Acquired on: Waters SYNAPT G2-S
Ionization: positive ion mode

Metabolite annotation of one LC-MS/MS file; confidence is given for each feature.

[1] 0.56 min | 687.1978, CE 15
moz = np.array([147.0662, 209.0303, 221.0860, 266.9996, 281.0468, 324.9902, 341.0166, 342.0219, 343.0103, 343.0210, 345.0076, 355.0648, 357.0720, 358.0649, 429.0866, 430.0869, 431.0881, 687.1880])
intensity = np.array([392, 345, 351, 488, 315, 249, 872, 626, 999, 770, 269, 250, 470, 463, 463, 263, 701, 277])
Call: Ion C24H39N4O17S+; neutral C24H38N4O17S, RDBE 8; structure open.
Annotated peaks: 430.0869 C10H24NO15S+; 358.0649 C20H12N3O2S+; 221.0860 C10H13N4S+

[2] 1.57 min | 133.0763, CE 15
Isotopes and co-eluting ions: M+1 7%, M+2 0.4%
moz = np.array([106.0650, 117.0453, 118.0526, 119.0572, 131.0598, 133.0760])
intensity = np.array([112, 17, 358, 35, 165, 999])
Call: Likely formula C8H8N2 ([M+H]+, ion C8H9N2+). Estimated probability 0.99.
Annotated peaks: 133.0760 C8H9N2+ precursor; 118.0526 C7H6N2+•; 117.0453 C7H5N2+; 106.0650 C7H8N+
Ranked candidates for C8H8N2 [M+H]+: 5-Methylbenzimidazole, Cc1ccc2nc[nH]c2c1 0.52; 4-methyl-1H-benzimidazole, Cc1cccc2[nH]cnc12 0.08; none of these 0.40

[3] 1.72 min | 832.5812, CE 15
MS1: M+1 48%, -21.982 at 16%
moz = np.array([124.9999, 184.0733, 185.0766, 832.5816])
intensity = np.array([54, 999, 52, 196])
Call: Likely formula C48H82NO8P ([M+H]+, ion C48H83NO8P+). Likely class: Glycerophospholipids. Estimated probability 0.99.
Annotated peaks: 832.5816 C48H83NO8P+ precursor; 184.0733 C5H15NO4P+; 124.9999 C2H6O4P+

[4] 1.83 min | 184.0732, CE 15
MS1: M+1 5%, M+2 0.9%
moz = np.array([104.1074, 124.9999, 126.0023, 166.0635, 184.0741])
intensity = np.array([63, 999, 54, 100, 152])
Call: The ion is C5H15NO4P+. Possibly formed in the source. Estimated probability 1.00.
Annotated peaks: 184.0741 C5H15NO4P+ precursor; 166.0635 C5H13NO3P+; 124.9999 C2H6O4P+; 104.1074 C5H14NO+

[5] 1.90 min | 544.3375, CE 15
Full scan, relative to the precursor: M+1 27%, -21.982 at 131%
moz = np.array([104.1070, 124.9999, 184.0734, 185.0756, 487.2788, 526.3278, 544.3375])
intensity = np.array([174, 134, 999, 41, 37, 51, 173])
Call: [M+H]+ of LPC 20:4, C28H50NO7P. Estimated probability 0.90.
Annotated peaks: 544.3375 C28H51NO7P+ precursor; 526.3278 C28H49NO6P+; 184.0734 C5H15NO4P+; 124.9999 C2H6O4P+; 104.1070 C5H14NO+

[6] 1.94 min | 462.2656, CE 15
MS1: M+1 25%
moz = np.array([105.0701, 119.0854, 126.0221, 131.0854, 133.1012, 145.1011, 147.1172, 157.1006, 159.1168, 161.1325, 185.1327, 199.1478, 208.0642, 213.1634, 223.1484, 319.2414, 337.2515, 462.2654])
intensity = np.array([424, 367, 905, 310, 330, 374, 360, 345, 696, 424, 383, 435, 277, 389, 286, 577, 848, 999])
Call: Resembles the [M+H-2H2O]+ spectrum of Taurodeoxycholic acid (CC(CCC(=O)NCCS(=O)(=O)O)C1CCC2C3CCC4CC(O)CCC4(C)C3CC(O)C12C, m/z 464.2829); the precursor differs by -H2. That gives C26H40NO4S+. The formula is firmer than the structure.
Annotated peaks: 462.2654 C26H40NO4S+ precursor; 337.2515 C24H33O+; 319.2414 C24H31+; 223.1484 C17H19+; 213.1634 C16H21+; 208.0642 C7H14NO4S+; 199.1478 C15H19+; 185.1327 C14H17+; 161.1325 C12H17+; 159.1168 C12H15+; 157.1006 C12H13+; 147.1172 C11H15+; 145.1011 C11H13+; 133.1012 C10H13+; 131.0854 C10H11+; 126.0221 C2H8NO3S+; 119.0854 C9H11+; 105.0701 C8H9+

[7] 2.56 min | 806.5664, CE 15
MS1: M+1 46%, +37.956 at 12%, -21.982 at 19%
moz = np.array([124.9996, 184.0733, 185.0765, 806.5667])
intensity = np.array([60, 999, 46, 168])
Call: Likely formula C46H80NO8P ([M+H]+, ion C46H81NO8P+). Estimated probability 0.94.
Annotated peaks: 806.5667 C46H81NO8P+ precursor; 184.0733 C5H15NO4P+; 124.9996 C2H6O4P+

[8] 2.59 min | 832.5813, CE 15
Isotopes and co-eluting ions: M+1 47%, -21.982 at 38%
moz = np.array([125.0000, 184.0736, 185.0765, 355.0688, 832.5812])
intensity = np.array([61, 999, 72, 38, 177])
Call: Fragments are those of a phosphatidylcholine. Mass fits PC 40:7, C48H82NO8P, as [M+H]+.
Annotated peaks: 832.5812 C48H83NO8P+ precursor; 184.0736 C5H15NO4P+; 125.0000 C2H6O4P+

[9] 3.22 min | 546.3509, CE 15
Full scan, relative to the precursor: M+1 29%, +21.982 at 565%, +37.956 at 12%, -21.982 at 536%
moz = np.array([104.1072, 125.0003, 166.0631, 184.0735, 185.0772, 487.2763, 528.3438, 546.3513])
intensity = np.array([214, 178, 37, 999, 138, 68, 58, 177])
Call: Likely formula C28H52NO7P ([M+H]+, ion C28H53NO7P+). Estimated probability 0.97.
Annotated peaks: 546.3513 C28H53NO7P+ precursor; 528.3438 C28H51NO6P+; 184.0735 C5H15NO4P+; 125.0003 C2H6O4P+; 104.1072 C5H14NO+

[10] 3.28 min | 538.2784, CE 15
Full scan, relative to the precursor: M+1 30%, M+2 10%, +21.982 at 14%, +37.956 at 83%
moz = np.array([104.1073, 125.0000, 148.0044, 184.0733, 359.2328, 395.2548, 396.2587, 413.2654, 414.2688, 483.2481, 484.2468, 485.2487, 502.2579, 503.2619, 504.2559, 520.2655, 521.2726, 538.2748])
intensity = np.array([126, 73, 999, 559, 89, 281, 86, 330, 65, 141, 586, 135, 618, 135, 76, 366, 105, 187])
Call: Level 3: C26H45NO7S | [M+Na]+ | Taurocholic acid or isomer | CC(CCC(=O)NCCS(=O)(=O)O)C1CCC2C3C(O)CC4CC(O)CCC4(C)C3CC(O)C12C.
Annotated peaks: 413.2654 C24H38NaO4+; 148.0044 C2H7NNaO3S+

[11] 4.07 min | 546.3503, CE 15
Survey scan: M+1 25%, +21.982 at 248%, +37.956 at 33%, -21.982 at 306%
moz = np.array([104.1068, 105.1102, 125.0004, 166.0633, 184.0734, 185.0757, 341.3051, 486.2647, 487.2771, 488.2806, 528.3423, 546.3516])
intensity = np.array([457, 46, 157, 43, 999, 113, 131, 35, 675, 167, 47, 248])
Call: The ion is C26H54NNaO7P+. Estimated probability 0.98.
Annotated peaks: 546.3516 C26H54NNaO7P+ precursor; 528.3423 C26H52NNaO6P+; 487.2771 C23H45NaO7P+; 341.3051 C21H41O3+; 104.1068 C5H14NO+

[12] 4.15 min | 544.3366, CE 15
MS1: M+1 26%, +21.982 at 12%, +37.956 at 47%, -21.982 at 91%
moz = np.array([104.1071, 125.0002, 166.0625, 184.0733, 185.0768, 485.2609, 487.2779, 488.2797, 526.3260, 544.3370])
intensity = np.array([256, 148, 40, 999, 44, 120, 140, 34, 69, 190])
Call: Level 3: LPC 20:4 | C28H50NO7P | [M+H]+.
Annotated peaks: 544.3370 C28H51NO7P+ precursor; 184.0733 C5H15NO4P+; 166.0625 C5H13NO3P+; 125.0002 C2H6O4P+; 104.1071 C5H14NO+
